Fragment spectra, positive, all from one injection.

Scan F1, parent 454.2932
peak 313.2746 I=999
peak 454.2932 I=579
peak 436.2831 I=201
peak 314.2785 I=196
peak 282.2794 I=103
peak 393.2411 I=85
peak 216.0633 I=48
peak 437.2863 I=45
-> LPE 16:0, C21H44NO7P, [M+H]+; lysophosphatidylethanolamine by its class-specific fragments. RT 350 s.
Fragment ions: 216.0633: C5H15NO6P+; 282.2794: C18H36NO+; 313.2746: C19H37O3+; 393.2411: C19H38O6P+ (C2H7NO lost); 436.2831: C21H43NO6P+ (H2O lost); 454.2932: C21H45NO7P+ (precursor)

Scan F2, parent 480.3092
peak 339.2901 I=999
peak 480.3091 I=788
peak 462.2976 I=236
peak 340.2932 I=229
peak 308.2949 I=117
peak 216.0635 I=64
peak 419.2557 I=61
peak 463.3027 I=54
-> [M+H]+ of LPE 18:1, C23H46NO7P (rule-based lipid annotation). Double-bond position and branching are not determined. RT 357 s.
Fragment ions: 216.0635: C5H15NO6P+; 308.2949: C20H38NO+; 339.2901: C21H39O3+; 419.2557: C21H40O6P+ (C2H7NO lost); 462.2976: C23H45NO6P+ (H2O lost); 480.3091: C23H47NO7P+ (precursor)

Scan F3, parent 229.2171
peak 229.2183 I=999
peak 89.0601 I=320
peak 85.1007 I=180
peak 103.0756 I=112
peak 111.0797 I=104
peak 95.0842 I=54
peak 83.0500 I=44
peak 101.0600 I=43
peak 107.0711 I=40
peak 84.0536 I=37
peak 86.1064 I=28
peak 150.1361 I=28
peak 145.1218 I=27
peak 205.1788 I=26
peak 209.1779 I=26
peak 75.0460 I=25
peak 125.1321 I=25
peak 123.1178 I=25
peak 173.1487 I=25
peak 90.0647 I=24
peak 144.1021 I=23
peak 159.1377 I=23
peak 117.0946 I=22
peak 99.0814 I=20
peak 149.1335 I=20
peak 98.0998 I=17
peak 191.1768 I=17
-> Ion C14H29O2+, likely [M+H]+ of C14H28O2; structure open. (p = 0.90). RT 417 s.
Ranked candidates for C14H28O2 [M+H]+: Myristic acid, CCCCCCCCCCCCCC(=O)O, p=0.26; Ethyl dodecanoate, CCCCCCCCCCCC(=O)OCC, p=0.14; Decyl butyrate, CCCCCCCCCCOC(=O)CCC, p=0.04; something else, p=0.56
Fragment ions: 83.0500: C5H7O+; 85.1007: C6H13+; 99.0814: C6H11O+; 101.0600: C5H9O2+; 103.0756: C5H11O2+; 123.1178: C9H15+; 125.1321: C9H17+; 149.1335: C11H17+ (C3H12O2 lost); 159.1377: C9H19O2+ (C5H10 lost); 229.2183: C14H29O2+ (precursor)

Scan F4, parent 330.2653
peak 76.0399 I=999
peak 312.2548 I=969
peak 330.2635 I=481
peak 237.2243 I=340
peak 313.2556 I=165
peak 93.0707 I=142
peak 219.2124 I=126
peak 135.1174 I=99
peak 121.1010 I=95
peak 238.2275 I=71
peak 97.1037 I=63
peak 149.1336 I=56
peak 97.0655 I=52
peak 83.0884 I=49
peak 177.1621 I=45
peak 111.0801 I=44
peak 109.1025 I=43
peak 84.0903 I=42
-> Level 2: 3-hydroxyhexadecanoyl glycine | C18H35NO4 | [M+H]+ | C(CCCCC)CCCCCCCC(O)CC(=O)NCC(=O)O Chain isomers are possible. RT 364 s.
Fragment ions: 76.0399: C2H6NO2+; 93.0707: C7H9+; 97.0655: C6H9O+; 109.1025: C8H13+; 111.0801: C7H11O+; 121.1010: C9H13+; 135.1174: C10H15+; 149.1336: C11H17+; 219.2124: C16H27+; 312.2548: C18H34NO3+ (H2O lost); 330.2635: C18H36NO4+ (precursor)

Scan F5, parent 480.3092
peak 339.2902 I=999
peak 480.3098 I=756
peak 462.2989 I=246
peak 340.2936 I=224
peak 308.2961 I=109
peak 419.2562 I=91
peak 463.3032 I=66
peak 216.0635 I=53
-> Level 3: LPE 18:1 | C23H46NO7P | [M+H]+. The chain is known only by its carbons and double bonds. RT 356 s.
Fragment ions: 216.0635: C5H15NO6P+; 308.2961: C20H38NO+; 339.2902: C21H39O3+; 419.2562: C21H40O6P+ (C2H7NO lost); 462.2989: C23H45NO6P+ (H2O lost); 480.3098: C23H47NO7P+ (precursor)

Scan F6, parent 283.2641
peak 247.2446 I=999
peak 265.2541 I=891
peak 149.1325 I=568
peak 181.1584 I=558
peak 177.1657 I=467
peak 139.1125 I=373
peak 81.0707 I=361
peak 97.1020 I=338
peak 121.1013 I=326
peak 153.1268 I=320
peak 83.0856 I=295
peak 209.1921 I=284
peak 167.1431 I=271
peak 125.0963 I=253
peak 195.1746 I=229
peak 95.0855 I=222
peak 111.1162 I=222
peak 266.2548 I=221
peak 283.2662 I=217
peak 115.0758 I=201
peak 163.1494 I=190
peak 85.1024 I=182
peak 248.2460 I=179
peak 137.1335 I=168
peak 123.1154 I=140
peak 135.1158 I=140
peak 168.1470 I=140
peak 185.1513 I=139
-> Composition C18H35O2+; not identified further. (p = 1.00). RT 387 s.
Fragment ions: 81.0707: C6H9+; 83.0856: C6H11+; 85.1024: C6H13+; 95.0855: C7H11+; 97.1020: C7H13+; 115.0758: C6H11O2+; 121.1013: C9H13+; 125.0963: C8H13O+; 137.1335: C10H17+; 139.1125: C9H15O+; 149.1325: C11H17+; 167.1431: C11H19O+; 181.1584: C12H21O+; 195.1746: C13H23O+ (C5H12O lost); 209.1921: C14H25O+ (C4H10O lost); 247.2446: C18H31+ (2 H2O lost); 265.2541: C18H33O+ (H2O lost); 283.2662: C18H35O2+ (precursor)

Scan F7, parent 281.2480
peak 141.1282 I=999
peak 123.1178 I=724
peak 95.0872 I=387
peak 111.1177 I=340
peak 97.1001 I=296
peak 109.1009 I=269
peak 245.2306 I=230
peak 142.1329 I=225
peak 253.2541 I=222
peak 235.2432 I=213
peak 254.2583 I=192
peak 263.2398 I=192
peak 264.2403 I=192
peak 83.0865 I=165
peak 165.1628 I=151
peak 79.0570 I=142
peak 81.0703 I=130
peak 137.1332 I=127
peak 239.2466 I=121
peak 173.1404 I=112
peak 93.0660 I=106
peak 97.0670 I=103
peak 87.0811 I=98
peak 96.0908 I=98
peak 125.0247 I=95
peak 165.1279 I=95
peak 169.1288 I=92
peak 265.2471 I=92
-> Composition C18H33O2+; not identified further. (p = 1.00). RT 399 s.
Fragment ions: 81.0703: C6H9+; 83.0865: C6H11+; 87.0811: C5H11O+; 109.1009: C8H13+; 111.1177: C8H15+; 123.1178: C9H15+; 137.1332: C10H17+; 141.1282: C9H17O+; 165.1279: C11H17O+; 235.2432: C17H31+ (CH2O2 lost); 253.2541: C17H33O+ (CO lost)

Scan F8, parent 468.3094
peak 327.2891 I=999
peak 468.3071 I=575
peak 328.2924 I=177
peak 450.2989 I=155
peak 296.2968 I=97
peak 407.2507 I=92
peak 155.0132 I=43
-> Level 3: LPE 17:0 | C22H46NO7P | [M+H]+. RT 366 s.
Fragment ions: 296.2968: C19H38NO+; 327.2891: C20H39O3+; 450.2989: C22H45NO6P+ (H2O lost); 468.3071: C22H47NO7P+ (precursor)

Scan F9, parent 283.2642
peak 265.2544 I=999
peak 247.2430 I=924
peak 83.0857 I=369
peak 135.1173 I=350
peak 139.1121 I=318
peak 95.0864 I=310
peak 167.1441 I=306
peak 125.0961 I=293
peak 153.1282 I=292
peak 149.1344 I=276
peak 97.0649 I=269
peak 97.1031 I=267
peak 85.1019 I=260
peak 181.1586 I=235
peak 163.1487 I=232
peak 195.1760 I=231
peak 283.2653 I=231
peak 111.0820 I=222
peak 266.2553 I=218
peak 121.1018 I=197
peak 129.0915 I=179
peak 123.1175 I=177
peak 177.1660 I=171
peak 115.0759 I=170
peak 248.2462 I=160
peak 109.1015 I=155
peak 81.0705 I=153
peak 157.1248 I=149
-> Composition C18H35O2+; not identified further. (p = 1.00). RT 389 s.
Fragment ions: 81.0705: C6H9+; 83.0857: C6H11+; 85.1019: C6H13+; 95.0864: C7H11+; 97.0649: C6H9O+; 109.1015: C8H13+; 115.0759: C6H11O2+; 121.1018: C9H13+; 123.1175: C9H15+; 125.0961: C8H13O+; 129.0915: C7H13O2+; 135.1173: C10H15+; 139.1121: C9H15O+; 153.1282: C10H17O+; 167.1441: C11H19O+; 181.1586: C12H21O+; 195.1760: C13H23O+ (C5H12O lost); 247.2430: C18H31+ (2 H2O lost); 265.2544: C18H33O+ (H2O lost); 283.2653: C18H35O2+ (precursor)

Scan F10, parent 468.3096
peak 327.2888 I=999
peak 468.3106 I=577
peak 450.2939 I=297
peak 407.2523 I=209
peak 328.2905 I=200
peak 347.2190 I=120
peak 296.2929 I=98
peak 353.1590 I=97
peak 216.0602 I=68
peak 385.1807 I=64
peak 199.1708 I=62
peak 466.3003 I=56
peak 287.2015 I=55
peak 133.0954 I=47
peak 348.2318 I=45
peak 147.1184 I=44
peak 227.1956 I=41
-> lysophosphatidylethanolamine; LPE 17:0; C22H46NO7P; [M+H]+. The spectrum gives chain length, not branching or attachment site. RT 368 s.
Fragment ions: 147.1184: C11H15+; 199.1708: C12H23O2+; 287.2015: C19H27O2+; 327.2888: C20H39O3+; 348.2318: C17H35NO4P+; 468.3106: C22H47NO7P+ (precursor)

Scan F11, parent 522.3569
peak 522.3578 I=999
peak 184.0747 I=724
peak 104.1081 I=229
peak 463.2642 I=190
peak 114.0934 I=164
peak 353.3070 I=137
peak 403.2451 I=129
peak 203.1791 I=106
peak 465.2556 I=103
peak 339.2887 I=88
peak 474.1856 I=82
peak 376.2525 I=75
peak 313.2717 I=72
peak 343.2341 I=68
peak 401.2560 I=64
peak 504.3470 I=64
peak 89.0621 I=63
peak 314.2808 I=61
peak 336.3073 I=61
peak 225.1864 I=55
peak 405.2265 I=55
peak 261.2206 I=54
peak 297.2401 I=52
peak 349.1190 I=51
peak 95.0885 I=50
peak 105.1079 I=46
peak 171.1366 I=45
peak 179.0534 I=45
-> LPC 18:1, C26H52NO7P, [M+H]+; lysophosphatidylcholine by its class-specific fragments. RT 361 s.
Fragment ions: 104.1081: C5H14NO+; 184.0747: C5H15NO4P+; 203.1791: C15H23+; 225.1864: C14H25O2+; 339.2887: C21H39O3+; 353.3070: C22H41O3+; 504.3470: C26H51NO6P+ (H2O lost); 522.3578: C26H53NO7P+ (precursor)

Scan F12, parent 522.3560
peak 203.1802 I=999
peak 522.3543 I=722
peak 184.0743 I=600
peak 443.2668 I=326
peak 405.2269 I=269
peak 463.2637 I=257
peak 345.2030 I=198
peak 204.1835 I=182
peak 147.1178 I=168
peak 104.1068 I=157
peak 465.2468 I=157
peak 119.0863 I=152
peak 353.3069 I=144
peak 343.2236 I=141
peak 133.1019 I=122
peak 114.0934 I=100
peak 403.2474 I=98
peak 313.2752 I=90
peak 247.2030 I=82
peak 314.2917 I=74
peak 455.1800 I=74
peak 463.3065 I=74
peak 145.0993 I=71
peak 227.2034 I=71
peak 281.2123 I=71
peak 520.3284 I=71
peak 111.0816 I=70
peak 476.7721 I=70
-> LPC 18:1, C26H52NO7P, [M+H]+; lysophosphatidylcholine by its class-specific fragments. RT 364 s.
Fragment ions: 104.1068: C5H14NO+; 111.0816: C7H11O+; 119.0863: C9H11+; 133.1019: C10H13+; 147.1178: C11H15+; 184.0743: C5H15NO4P+; 203.1802: C15H23+; 281.2123: C17H29O3+; 313.2752: C19H37O3+; 343.2236: C15H36O6P+; 345.2030: C14H34O7P+; 353.3069: C22H41O3+; 522.3543: C26H53NO7P+ (precursor)

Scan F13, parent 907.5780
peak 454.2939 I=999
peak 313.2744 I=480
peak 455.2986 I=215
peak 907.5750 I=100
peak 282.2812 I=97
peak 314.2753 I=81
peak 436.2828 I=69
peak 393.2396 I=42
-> Composition C42H89N2O14P2+; not identified further. (p = 1.00). RT 349 s.
Fragment ions: 282.2812: C18H36NO+; 313.2744: C19H37O3+; 436.2828: C21H43NO6P+; 454.2939: C21H45NO7P+; 907.5750: C42H89N2O14P2+ (precursor)

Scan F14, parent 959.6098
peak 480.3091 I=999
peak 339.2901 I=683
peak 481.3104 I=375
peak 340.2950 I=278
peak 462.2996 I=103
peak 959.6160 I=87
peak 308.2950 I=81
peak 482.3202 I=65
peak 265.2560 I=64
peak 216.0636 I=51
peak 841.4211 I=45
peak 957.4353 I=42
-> Composition C46H93N2O14P2+; not identified further. (p = 0.97). RT 359 s.
Fragment ions: 216.0636: C5H15NO6P+; 308.2950: C20H38NO+; 339.2901: C21H39O3+; 480.3091: C23H47NO7P+; 959.6160: C46H93N2O14P2+ (precursor)

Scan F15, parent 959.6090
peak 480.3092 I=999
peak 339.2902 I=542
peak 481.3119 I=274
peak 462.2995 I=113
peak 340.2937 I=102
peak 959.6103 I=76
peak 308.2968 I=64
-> Composition C46H93N2O14P2+; not identified further. (p = 0.97). RT 357 s.
Fragment ions: 308.2968: C20H38NO+; 339.2902: C21H39O3+; 480.3092: C23H47NO7P+; 959.6103: C46H93N2O14P2+ (precursor)

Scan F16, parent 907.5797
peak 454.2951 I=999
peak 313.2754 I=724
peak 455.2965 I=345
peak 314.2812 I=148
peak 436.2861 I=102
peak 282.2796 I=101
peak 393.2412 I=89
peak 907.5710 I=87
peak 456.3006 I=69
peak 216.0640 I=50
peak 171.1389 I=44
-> Composition C42H89N2O14P2+; not identified further. Class: Glycerophospholipids. (p = 1.00). RT 351 s.
Fragment ions: 171.1389: C10H19O2+; 216.0640: C5H15NO6P+; 282.2796: C18H36NO+; 313.2754: C19H37O3+

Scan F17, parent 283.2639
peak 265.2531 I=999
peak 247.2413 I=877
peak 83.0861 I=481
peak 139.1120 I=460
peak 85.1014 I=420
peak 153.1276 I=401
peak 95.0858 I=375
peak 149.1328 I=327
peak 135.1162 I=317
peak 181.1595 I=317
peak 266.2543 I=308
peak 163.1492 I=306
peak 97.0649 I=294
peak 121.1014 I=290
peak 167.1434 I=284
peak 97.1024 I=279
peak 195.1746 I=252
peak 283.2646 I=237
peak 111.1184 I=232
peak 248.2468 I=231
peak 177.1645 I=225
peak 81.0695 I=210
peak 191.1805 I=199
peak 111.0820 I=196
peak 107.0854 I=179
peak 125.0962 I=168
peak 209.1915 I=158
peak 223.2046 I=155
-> Composition C18H35O2+; not identified further. (p = 1.00). RT 387 s.
Fragment ions: 81.0695: C6H9+; 83.0861: C6H11+; 85.1014: C6H13+; 95.0858: C7H11+; 97.0649: C6H9O+; 97.1024: C7H13+; 107.0854: C8H11+; 121.1014: C9H13+; 125.0962: C8H13O+; 139.1120: C9H15O+; 149.1328: C11H17+; 153.1276: C10H17O+; 167.1434: C11H19O+; 181.1595: C12H21O+; 195.1746: C13H23O+ (C5H12O lost); 209.1915: C14H25O+ (C4H10O lost); 265.2531: C18H33O+ (H2O lost); 283.2646: C18H35O2+ (precursor)

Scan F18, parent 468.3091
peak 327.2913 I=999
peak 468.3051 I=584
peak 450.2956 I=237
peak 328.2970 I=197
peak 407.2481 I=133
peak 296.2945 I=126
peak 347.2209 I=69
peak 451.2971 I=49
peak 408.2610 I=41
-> Lipid: LPE 17:0 (C22H46NO7P, [M+H]+). The spectrum gives chain length, not branching or attachment site. RT 367 s.
Fragment ions: 296.2945: C19H38NO+; 327.2913: C20H39O3+; 468.3051: C22H47NO7P+ (precursor)

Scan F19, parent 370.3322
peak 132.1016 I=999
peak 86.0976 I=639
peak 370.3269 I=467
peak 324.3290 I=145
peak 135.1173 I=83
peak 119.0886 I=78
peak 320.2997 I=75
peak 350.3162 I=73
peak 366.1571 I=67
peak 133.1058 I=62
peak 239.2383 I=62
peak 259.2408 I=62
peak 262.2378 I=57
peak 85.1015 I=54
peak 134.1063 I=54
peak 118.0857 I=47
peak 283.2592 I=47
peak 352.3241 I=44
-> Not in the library, but it fragments like Leu-C10:0 (CCCCCCCCCC(=O)NC(CC(C)C)C(=O)O) offset by +84.0939 = +C6H12. 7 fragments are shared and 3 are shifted. Formula C22H43NO3, [M+H]+. Likely change: C6H12 more (longer chain). The link is tentative. RT 452 s.
Fragment ions: 85.1015: C6H13+; 86.0976: C5H12N+; 118.0857: C5H12NO2+; 132.1016: C6H14NO2+; 135.1173: C10H15+; 239.2383: C16H31O+; 324.3290: C21H42NO+ (CH2O2 lost); 352.3241: C22H42NO2+ (H2O lost)

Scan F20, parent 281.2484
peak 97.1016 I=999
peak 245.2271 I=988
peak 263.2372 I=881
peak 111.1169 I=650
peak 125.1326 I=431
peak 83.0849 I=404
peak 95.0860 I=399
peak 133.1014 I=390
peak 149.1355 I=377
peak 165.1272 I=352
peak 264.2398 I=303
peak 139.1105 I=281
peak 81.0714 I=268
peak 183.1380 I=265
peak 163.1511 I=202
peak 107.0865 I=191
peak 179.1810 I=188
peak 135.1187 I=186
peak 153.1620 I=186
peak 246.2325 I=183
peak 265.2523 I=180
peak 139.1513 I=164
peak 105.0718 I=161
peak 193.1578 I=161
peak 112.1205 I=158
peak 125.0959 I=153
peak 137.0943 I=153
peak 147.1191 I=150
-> Composition C18H33O2+; not identified further. (p = 1.00). RT 438 s.
Fragment ions: 83.0849: C6H11+; 95.0860: C7H11+; 97.1016: C7H13+; 107.0865: C8H11+; 111.1169: C8H15+; 125.0959: C8H13O+; 125.1326: C9H17+; 133.1014: C10H13+; 165.1272: C11H17O+; 179.1810: C13H23+; 183.1380: C11H19O2+ (C7H14 lost); 245.2271: C18H29+ (2 H2O lost); 263.2372: C18H31O+ (H2O lost)

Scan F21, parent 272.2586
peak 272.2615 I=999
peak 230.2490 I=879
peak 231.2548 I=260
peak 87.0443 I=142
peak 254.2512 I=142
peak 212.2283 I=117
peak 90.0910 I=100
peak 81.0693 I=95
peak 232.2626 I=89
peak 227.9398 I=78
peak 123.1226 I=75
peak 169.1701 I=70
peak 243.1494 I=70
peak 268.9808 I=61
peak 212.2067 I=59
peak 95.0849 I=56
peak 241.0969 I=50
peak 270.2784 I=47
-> Composition C16H34NO2+; not identified further. (p = 0.97). RT 364 s.
Ranked candidates for C16H33NO2 [M+H]+: N-dodecyl-N-(2-hydroxyethyl)acetamide, CCCCCCCCCCCCN(CCO)C(C)=O, p=0.11; 3-dehydrohexadecasphinganine, CCCCCCCCCCCCCC(=O)C(N)CO, p=0.05; something else, p=0.84
Fragment ions: 81.0693: C6H9+; 87.0443: C4H7O2+; 90.0910: C4H12NO+; 95.0849: C7H11+; 230.2490: C14H32NO+ (C2H2O lost); 272.2615: C16H34NO2+ (precursor)

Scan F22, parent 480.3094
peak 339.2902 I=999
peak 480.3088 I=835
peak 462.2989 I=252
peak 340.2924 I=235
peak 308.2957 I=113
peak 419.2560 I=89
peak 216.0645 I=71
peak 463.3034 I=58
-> Lipid: LPE 18:1 (C23H46NO7P, [M+H]+). The chain is known only by its carbons and double bonds. RT 358 s.
Fragment ions: 216.0645: C5H15NO6P+; 308.2957: C20H38NO+; 339.2902: C21H39O3+; 419.2560: C21H40O6P+ (C2H7NO lost); 462.2989: C23H45NO6P+ (H2O lost); 480.3088: C23H47NO7P+ (precursor)

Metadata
Species: Homo sapiens
Instrument: maXis
Study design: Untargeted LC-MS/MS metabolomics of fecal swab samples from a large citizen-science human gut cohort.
Clinical group: unhealthy (not otherwise specified)
Material: feces
Extract: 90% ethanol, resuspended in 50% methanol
Project: AmericanGut3K dataset
Tags: Fecal
